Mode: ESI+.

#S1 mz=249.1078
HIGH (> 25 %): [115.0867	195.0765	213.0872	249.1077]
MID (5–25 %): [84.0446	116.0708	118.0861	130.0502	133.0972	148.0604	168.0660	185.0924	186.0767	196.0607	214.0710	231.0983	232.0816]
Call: Ion C9H17N2O6+, likely [M+H]+ of C9H16N2O6; structure open. Elutes at 1.1 min.
Peaks:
- 249.1077: C9H17N2O6+ (precursor)
- 232.0816: C9H14NO6+ (loss of NH3)
- 231.0983: C9H15N2O5+ (loss of H2O)
- 214.0710: C9H12NO5+ (loss of H2O + NH3)
- 213.0872: C9H13N2O4+ (loss of 2 H2O)
- 196.0607: C9H10NO4+ (loss of 2 H2O + NH3)
- 195.0765: C9H11N2O3+ (loss of 3 H2O)
- 186.0767: C8H12NO4+ (loss of CH5NO2)
- 185.0924: C8H13N2O3+ (loss of CH2O2 + H2O)
- 168.0660: C8H10NO3+ (loss of CH7NO3)
- 148.0604: C5H10NO4+
- 133.0972: C5H13N2O2+
- 130.0502: C5H8NO3+
- 118.0861: C5H12NO2+
- 116.0708: C5H10NO2+
- 115.0867: C5H11N2O+
- 84.0446: C4H6NO+
Ranked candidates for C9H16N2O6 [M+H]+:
- NCCCC(NC(=O)C(O)CC(=O)O)C(=O)O (in silico), p=0.19
- NCCCC(NC(=O)CC(O)C(=O)O)C(=O)O (in silico), p=0.03
- not listed, p=0.78

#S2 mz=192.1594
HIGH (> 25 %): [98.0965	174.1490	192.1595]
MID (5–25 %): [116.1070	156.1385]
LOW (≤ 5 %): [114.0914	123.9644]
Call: [M+H]+, C9H21NO3, CC(O)CN(CC(C)O)CC(C)O, Triisopropanolamine [level 2]. Elutes at 1.1 min.
Peaks:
- 192.1595: C9H22NO3+ (precursor)
- 174.1490: C9H20NO2+ (loss of H2O)
- 156.1385: C9H18NO+ (loss of 2 H2O)
- 116.1070: C6H14NO+ (loss of C3H8O2)
- 114.0914: C6H12NO+ (loss of C3H10O2)
- 98.0965: C6H12N+ (loss of C3H10O3)

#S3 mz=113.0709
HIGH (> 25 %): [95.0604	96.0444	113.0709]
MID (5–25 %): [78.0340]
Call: Ion C5H9N2O+, likely [M+H]+ of C5H8N2O; structure open. Elutes at 1.1 min.
Peaks:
- 113.0709: C5H9N2O+ (precursor)
- 96.0444: C5H6NO+ (loss of NH3)
- 95.0604: C5H7N2+ (loss of H2O)
- 78.0340: C5H4N+ (loss of H2O + NH3)
